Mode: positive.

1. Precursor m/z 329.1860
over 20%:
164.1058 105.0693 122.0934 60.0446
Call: Composition C19H25N2O3+; not identified further. RT = 828 s.
Peaks: m/z 60.0446 C2H6NO+; m/z 105.0693 C8H9+; m/z 164.1058 C10H14NO+

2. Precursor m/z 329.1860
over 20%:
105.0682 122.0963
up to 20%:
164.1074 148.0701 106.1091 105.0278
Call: Composition C19H25N2O3+; not identified further. RT = 842 s.
Peaks: m/z 105.0682 C8H9+; m/z 122.0963 C8H12N+; m/z 164.1074 C10H14NO+

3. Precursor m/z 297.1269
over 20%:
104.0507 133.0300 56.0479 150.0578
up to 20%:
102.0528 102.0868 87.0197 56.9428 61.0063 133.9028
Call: Ion C14H21N2O3S+, likely [M+H]+ of C14H20N2O3S; structure open. Likely class: Carboxylic acids and derivatives. RT = 1023 s.
Chance of each structure for C14H20N2O3S [M+H]+: 0.12 phenethylcarbamoylmethionine, CSCCC(NC(=O)NCCc1ccccc1)C(=O)O; 0.88 other
Peaks: m/z 56.0479 C3H6N+; m/z 87.0197 C2H3N2O2+; m/z 104.0507 C7H6N+; m/z 150.0578 C5H12NO2S+

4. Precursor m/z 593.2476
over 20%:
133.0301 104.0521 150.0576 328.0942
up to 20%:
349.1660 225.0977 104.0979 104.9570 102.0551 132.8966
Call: C33H35F2N2O6+ fits the precursor and fragments; [M+H]+ of C33H34F2N2O6. Structure not assigned. RT = 1023 s.
Peaks: m/z 102.0551 C4H8NO2+; m/z 104.0521 C4H7FNO+; m/z 150.0576 C5H9FNO3+

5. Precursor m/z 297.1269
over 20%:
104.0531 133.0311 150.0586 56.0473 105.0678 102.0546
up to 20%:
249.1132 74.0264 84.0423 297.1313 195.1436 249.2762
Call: Ion C14H21N2O3S+, likely [M+H]+ of C14H20N2O3S; structure open. Likely class: Carboxylic acids and derivatives. RT = 1024 s.
Chance of each structure for C14H20N2O3S [M+H]+: 0.12 phenethylcarbamoylmethionine, CSCCC(NC(=O)NCCc1ccccc1)C(=O)O; 0.88 other
Peaks: m/z 102.0546 C4H8NO2+; m/z 104.0531 C4H10NS+; m/z 105.0678 C8H9+; m/z 133.0311 C5H9O2S+; m/z 150.0586 C5H12NO2S+

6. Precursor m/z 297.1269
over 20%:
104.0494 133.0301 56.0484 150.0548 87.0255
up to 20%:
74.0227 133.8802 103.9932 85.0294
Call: Ion C14H21N2O3S+, likely [M+H]+ of C14H20N2O3S; structure open. Likely class: Carboxylic acids and derivatives. RT = 1036 s.
Chance of each structure for C14H20N2O3S [M+H]+: 0.12 phenethylcarbamoylmethionine, CSCCC(NC(=O)NCCc1ccccc1)C(=O)O; 0.88 other
Peaks: m/z 56.0484 C3H6N+; m/z 74.0227 C2H4NO2+; m/z 87.0255 C4H7S+; m/z 104.0494 C7H6N+; m/z 150.0548 C8H8NO2+

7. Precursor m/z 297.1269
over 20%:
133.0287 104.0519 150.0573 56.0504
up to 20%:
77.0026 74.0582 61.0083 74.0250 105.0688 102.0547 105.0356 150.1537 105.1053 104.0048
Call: Ion C14H21N2O3S+, likely [M+H]+ of C14H20N2O3S; structure open. Likely class: Carboxylic acids and derivatives. RT = 1038 s.
Chance of each structure for C14H20N2O3S [M+H]+: 0.12 phenethylcarbamoylmethionine, CSCCC(NC(=O)NCCc1ccccc1)C(=O)O; 0.88 other
Peaks: m/z 56.0504 C3H6N+; m/z 74.0250 C2H4NO2+; m/z 74.0582 C3H8NO+; m/z 102.0547 C4H8NO2+; m/z 104.0519 C4H10NS+; m/z 105.0356 C4H9OS+; m/z 105.0688 C8H9+; m/z 133.0287 C8H5O2+; m/z 150.0573 C5H12NO2S+

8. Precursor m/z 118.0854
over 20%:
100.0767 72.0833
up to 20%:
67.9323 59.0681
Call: Composition C5H12NO2+; not identified further. RT = 1048 s.
Peaks: m/z 100.0767 C5H10NO+ (H2O lost)

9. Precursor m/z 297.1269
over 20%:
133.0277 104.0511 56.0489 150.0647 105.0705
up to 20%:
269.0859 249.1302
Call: Ion C14H21N2O3S+, likely [M+H]+ of C14H20N2O3S; structure open. Likely class: Carboxylic acids and derivatives. RT = 1049 s.
Chance of each structure for C14H20N2O3S [M+H]+: 0.09 phenethylcarbamoylmethionine, CSCCC(NC(=O)NCCc1ccccc1)C(=O)O; 0.04 CSCCC(NC(=O)NC(C)c1ccccc1)C(=O)O; 0.04 H-Met-Phe-OH, CSCCC(N)C(=O)NC(Cc1ccccc1)C(=O)O; 0.83 other
Peaks: m/z 56.0489 C3H6N+; m/z 105.0705 C8H9+; m/z 133.0277 C8H5O2+

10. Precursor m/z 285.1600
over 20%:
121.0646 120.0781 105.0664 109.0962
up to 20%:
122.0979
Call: Ion C17H21N2O2+, likely [M+H]+ of C17H20N2O2; structure open. RT = 1069 s.
Peaks: m/z 105.0664 C3H9N2O2+; m/z 121.0646 C8H9O+; m/z 122.0979 C8H12N+

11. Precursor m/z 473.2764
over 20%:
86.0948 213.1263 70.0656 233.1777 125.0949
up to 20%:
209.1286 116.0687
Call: Composition C25H37N4O5+; not identified further. RT = 1137 s.
Peaks: m/z 70.0656 C4H8N+; m/z 86.0948 C5H12N+; m/z 125.0949 C8H13O+; m/z 209.1286 C11H17N2O2+; m/z 213.1263 C15H17O+; m/z 233.1777 C13H21N4+

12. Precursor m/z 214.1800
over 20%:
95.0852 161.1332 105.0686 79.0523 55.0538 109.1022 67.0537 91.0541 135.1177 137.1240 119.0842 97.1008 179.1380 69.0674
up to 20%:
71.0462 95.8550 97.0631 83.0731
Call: Composition C12H24NO2+; not identified further. RT = 1156 s.
Peaks: m/z 55.0538 C4H7+; m/z 67.0537 C5H7+; m/z 79.0523 C6H7+; m/z 91.0541 C7H7+; m/z 95.0852 C7H11+; m/z 97.0631 C6H9O+; m/z 97.1008 C7H13+; m/z 105.0686 C8H9+; m/z 109.1022 C8H13+; m/z 119.0842 C9H11+ (C3H13NO2 lost); m/z 135.1177 C10H15+ (C2H9NO2 lost); m/z 161.1332 C12H17+ (2 H2O + NH3 lost)

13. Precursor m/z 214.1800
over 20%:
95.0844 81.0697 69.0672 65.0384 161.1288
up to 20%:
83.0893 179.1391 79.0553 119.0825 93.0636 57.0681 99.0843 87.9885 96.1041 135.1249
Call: Composition C12H24NO2+; not identified further. RT = 1169 s.
Peaks: m/z 57.0681 C4H9+; m/z 65.0384 C5H5+; m/z 79.0553 C6H7+; m/z 81.0697 C6H9+; m/z 95.0844 C7H11+

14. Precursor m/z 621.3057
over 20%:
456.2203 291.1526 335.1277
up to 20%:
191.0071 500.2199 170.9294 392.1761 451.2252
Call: Not annotated. RT = 1222 s

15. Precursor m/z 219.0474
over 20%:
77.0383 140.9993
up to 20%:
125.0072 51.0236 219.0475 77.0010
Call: Best structure, with high confidence: Diphenylsulfone, O=S(=O)(c1ccccc1)c1ccccc1 (C12H10O2S, [M+H]+). Likely class: Benzene and substituted derivatives. RT = 1255 s.
Chance of each structure for C12H10O2S [M+H]+: 0.91 Diphenylsulfone, O=S(=O)(c1ccccc1)c1ccccc1; 0.09 other
Peaks: m/z 51.0236 C4H3+; m/z 77.0383 C6H5+ phenyl; m/z 125.0072 C6H5OS+ (C6H6O lost); m/z 140.9993 C6H5O2S+ from *S(=O)(=O)c1ccccc1; m/z 219.0475 precursor

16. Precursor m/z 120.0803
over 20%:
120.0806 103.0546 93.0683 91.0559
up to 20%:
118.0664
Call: Composition C8H10N+; not identified further. RT = 1258 s.
Peaks: m/z 91.0559 C7H7+ (CH3N lost); m/z 93.0683 C7H9+ (HCN lost); m/z 103.0546 C8H7+ (NH3 lost); m/z 120.0806 precursor

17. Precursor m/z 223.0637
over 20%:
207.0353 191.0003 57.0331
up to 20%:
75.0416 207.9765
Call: No annotation. RT = 1292 s

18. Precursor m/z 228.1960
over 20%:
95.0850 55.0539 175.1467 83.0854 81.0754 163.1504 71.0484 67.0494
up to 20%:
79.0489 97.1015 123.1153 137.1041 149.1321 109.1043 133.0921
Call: Composition C13H26NO2+; not identified further. RT = 1307 s.
Peaks: m/z 55.0539 C4H7+; m/z 71.0484 C4H7O+; m/z 83.0854 C6H11+; m/z 95.0850 C7H11+; m/z 97.1015 C7H13+; m/z 123.1153 C9H15+; m/z 149.1321 C11H17+ (C2H9NO2 lost); m/z 175.1467 C13H19+ (2 H2O + NH3 lost)

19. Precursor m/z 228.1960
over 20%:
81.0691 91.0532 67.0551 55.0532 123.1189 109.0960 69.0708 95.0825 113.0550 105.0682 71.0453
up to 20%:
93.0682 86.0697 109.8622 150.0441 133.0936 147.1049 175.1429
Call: Composition C13H26NO2+; not identified further. RT = 1320 s.
Peaks: m/z 55.0532 C4H7+; m/z 67.0551 C5H7+; m/z 69.0708 C5H9+; m/z 81.0691 C6H9+; m/z 91.0532 C7H7+; m/z 93.0682 C7H9+; m/z 105.0682 C8H9+

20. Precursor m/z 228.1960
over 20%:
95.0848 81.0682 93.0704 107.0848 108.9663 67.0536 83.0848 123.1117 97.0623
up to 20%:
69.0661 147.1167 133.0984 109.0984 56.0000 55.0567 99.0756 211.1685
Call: Composition C13H26NO2+; not identified further. RT = 1322 s.
Peaks: m/z 67.0536 C5H7+; m/z 81.0682 C6H9+; m/z 83.0848 C6H11+; m/z 93.0704 C7H9+; m/z 95.0848 C7H11+; m/z 107.0848 C8H11+; m/z 147.1167 C11H15+ (C2H11NO2 lost)

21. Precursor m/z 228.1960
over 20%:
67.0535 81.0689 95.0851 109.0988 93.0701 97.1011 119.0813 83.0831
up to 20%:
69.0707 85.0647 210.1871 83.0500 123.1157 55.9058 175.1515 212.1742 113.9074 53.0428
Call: Ion C13H26NO2+, likely [M+H]+ of C13H25NO2; structure open. RT = 1332 s.
Peaks: m/z 67.0535 C5H7+; m/z 69.0707 C5H9+; m/z 81.0689 C6H9+; m/z 83.0500 C5H7O+; m/z 85.0647 C5H9O+; m/z 93.0701 C7H9+; m/z 95.0851 C7H11+; m/z 97.1011 C7H13+; m/z 123.1157 C9H15+; m/z 210.1871 C13H24NO+ (H2O lost)

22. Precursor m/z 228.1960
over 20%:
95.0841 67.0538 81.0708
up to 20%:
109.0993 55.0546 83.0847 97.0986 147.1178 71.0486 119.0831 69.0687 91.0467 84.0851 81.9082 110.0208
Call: Composition C13H26NO2+; not identified further. RT = 1345 s.
Peaks: m/z 55.0546 C4H7+; m/z 67.0538 C5H7+; m/z 69.0687 C5H9+; m/z 71.0486 C4H7O+; m/z 81.0708 C6H9+; m/z 83.0847 C6H11+; m/z 95.0841 C7H11+; m/z 109.0993 C8H13+; m/z 147.1178 C11H15+ (C2H11NO2 lost)

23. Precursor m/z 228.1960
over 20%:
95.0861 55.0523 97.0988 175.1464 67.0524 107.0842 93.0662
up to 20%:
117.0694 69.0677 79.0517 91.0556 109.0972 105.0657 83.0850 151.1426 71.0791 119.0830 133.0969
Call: Composition C13H26NO2+; not identified further. RT = 1347 s.
Peaks: m/z 55.0523 C4H7+; m/z 67.0524 C5H7+; m/z 83.0850 C6H11+; m/z 91.0556 C7H7+; m/z 95.0861 C7H11+; m/z 107.0842 C8H11+; m/z 117.0694 C9H9+; m/z 175.1464 C13H19+ (2 H2O + NH3 lost)

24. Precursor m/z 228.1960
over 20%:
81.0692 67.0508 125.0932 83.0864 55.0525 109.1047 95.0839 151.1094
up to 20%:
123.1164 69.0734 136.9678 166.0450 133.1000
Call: Composition C13H26NO2+; not identified further. RT = 1359 s.
Peaks: m/z 55.0525 C4H7+; m/z 81.0692 C6H9+; m/z 83.0864 C6H11+; m/z 95.0839 C7H11+; m/z 123.1164 C9H15+

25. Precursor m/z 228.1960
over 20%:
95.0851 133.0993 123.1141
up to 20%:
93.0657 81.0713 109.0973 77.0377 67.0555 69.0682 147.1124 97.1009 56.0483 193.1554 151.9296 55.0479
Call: Composition C13H26NO2+; not identified further. RT = 1361 s.
Peaks: m/z 56.0483 C3H6N+; m/z 67.0555 C5H7+; m/z 69.0682 C5H9+; m/z 77.0377 C6H5+; m/z 81.0713 C6H9+; m/z 95.0851 C7H11+; m/z 97.1009 C7H13+; m/z 133.0993 C10H13+ (C3H13NO2 lost)

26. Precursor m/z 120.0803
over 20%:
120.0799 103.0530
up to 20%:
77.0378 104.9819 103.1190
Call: Composition C8H10N+; not identified further. RT = 1382 s.
Peaks: m/z 77.0378 C6H5+ (C2H5N lost); m/z 103.0530 C8H7+ (NH3 lost); m/z 120.0799 precursor

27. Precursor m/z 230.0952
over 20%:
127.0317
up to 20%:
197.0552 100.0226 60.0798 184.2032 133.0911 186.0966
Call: Composition C9H16N3O2S+; not identified further. RT = 1419 s.
Peaks: m/z 60.0798 C3H10N+; m/z 100.0226 C4H6NS+; m/z 127.0317 C5H7N2S+

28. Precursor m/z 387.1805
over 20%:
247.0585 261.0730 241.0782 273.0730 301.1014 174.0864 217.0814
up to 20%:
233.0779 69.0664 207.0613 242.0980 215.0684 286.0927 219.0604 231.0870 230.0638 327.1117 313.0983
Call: Composition C22H27O6+; not identified further. RT = 1487 s.
Peaks: m/z 215.0684 C13H11O3+; m/z 231.0870 C10H15O6+; m/z 233.0779 C13H13O4+; m/z 247.0585 C13H11O5+; m/z 261.0730 C14H13O5+; m/z 273.0730 C15H13O5+

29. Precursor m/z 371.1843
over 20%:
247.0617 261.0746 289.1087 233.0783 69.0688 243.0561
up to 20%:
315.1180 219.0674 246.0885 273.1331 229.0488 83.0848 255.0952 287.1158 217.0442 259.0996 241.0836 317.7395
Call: [M+H]+ of C22H26O5. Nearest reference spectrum Furaquinocin C, COC1=C(C)C(=O)c2c(cc(O)c3c2OC(C)C3(C)CCC=C(C)C)C1=O; the fit is partial, so an isomer is as likely. (Organoheterocyclic compounds / Naphthofurans). RT = 1589 s.
Peaks: m/z 69.0688 C5H9+; m/z 83.0848 C6H11+; m/z 219.0674 C12H11O4+; m/z 229.0488 C13H9O4+; m/z 233.0783 C13H13O4+; m/z 247.0617 C13H11O5+; m/z 261.0746 C14H13O5+; m/z 289.1087 C16H17O5+ (C6H10 lost)

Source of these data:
Species: Streptomyces sp.
Acquired on: 6530A Q-TOF LC/MS
Latitude and longitude as deposited: 18.06 N, 89.48 W
Strain: KL118A
Title: Mexican Actinobacterial Isolates
